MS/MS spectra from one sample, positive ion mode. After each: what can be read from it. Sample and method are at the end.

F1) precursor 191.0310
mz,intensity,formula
57.0338,30,C3H5O+ loss of H7O6P
70.0651,5,
72.0807,3,
74.0600,2,
75.0440,29,C3H7O2+ loss of H5O5P
86.0600,2,
93.0545,43,C3H9O3+ loss of H3PO4
98.9841,100,H4O4P+ loss of C3H8O3
100.0756,2,
104.0707,3,
111.0442,2,
128.0704,5,
130.0863,4,
131.0015,2,
144.0653,5,
144.1018,31,
145.1056,4,
146.9737,4,
149.0121,4,
154.0863,3,
162.9890,2,
172.0968,8,
174.1122,5,
Ion formula C3H12O7P+; adduct and structure open. Another ion of the same compound would help confirm this. tR 0.7 min.

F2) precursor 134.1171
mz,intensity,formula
56.0497,1,
57.0338,2,C3H5O+ loss of C3H11NO
58.0656,1,C3H8N+ loss of C3H8O2
60.0811,7,C3H10N+ loss of C3H6O2
70.0651,3,C4H8N+ loss of C2H8O2
71.0492,3,C4H7O+ loss of C2H9NO
72.0807,2,C4H10N+ loss of C2H6O2
74.0237,8,
74.0600,25,C3H8NO+ loss of C3H8O
75.0440,1,C3H7O2+ loss of C3H9N
79.0542,1,
88.0214,3,
88.0392,7,
88.0757,15,C4H10NO+ loss of C2H6O
98.0598,2,
98.9839,2,
105.0699,2,
106.0652,3,
106.0863,1,C4H12NO2+ loss of C2H4
107.0489,2,
107.0855,3,
116.0343,1,
116.0704,4,
134.1174,100,C6H16NO2+ precursor
Likely formula C6H15NO2 ([M+H]+, ion C6H16NO2+). tR 0.6 min.
Possible structures for C6H15NO2 [M+H]+ (probability): CC(C)NC(C)C(O)O (in silico) (0.08); 2-(propylamino)propane-1,1-diol, CCCNC(C)C(O)O (0.06); none of these (0.86)

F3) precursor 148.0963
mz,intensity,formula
56.0497,3,C3H6N+ loss of C3H8O3
57.0338,4,C3H5O+ loss of C3H9NO2
68.0496,3,
70.0653,3,
75.0441,2,
82.0653,3,C5H8N+ loss of CH6O3
84.0444,73,C4H6NO+ loss of C2H8O2
84.0807,2,
86.0600,13,C4H8NO+ loss of C2H6O2
88.0393,6,C3H6NO2+ loss of C3H8O
88.0757,2,
94.0651,4,C6H8N+ loss of 3 H2O
100.0755,2,
102.0549,31,C4H8NO2+ loss of C2H6O
112.0755,9,C6H10NO+ loss of 2 H2O
130.0498,31,
130.0862,25,C6H12NO2+ loss of H2O
148.0967,100,C6H14NO3+ precursor
Ion formula C6H14NO3+; adduct and structure open. tR 0.6 min.

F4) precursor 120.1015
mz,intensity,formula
56.0498,1,
57.0336,1,
58.0654,53,C3H8N+ loss of C2H6O2
72.0807,3,C4H10N+ loss of CH4O2
74.0600,3,C3H8NO+ loss of C2H6O
84.0808,32,C5H10N+ loss of 2 H2O
91.0543,3,
102.0547,1,
102.0913,39,C5H12NO+ loss of H2O
120.1019,100,C5H14NO2+ precursor
Likely formula C5H13NO2 ([M+H]+, ion C5H14NO2+). tR 0.6 min.
Possible structures for C5H13NO2 [M+H]+ (probability): 3-(ethylamino)propane-1,2-diol, CCNCC(O)CO (0.16); none of these (0.84)

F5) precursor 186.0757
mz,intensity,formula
104.1069,1,
109.0521,2,
122.0600,63,C7H8NO+ loss of CH2O2 + H2O
126.0549,1,
138.0549,33,C7H8NO2+ loss of CH4O2
140.9945,1,
150.0549,18,C8H8NO2+ loss of 2 H2O
162.9893,2,
168.0655,32,C8H10NO3+ loss of H2O
186.0760,100,C8H12NO4+ precursor
Likely formula C8H11NO4 ([M+H]+, ion C8H12NO4+). tR 0.7 min.

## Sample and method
Organism or sample type: Elephas maximus
Acquired on: Q Exactive
Material: feces
Method: LC-MS/MS, Q Exactive, DDA
Extract: 50% methanol
Title: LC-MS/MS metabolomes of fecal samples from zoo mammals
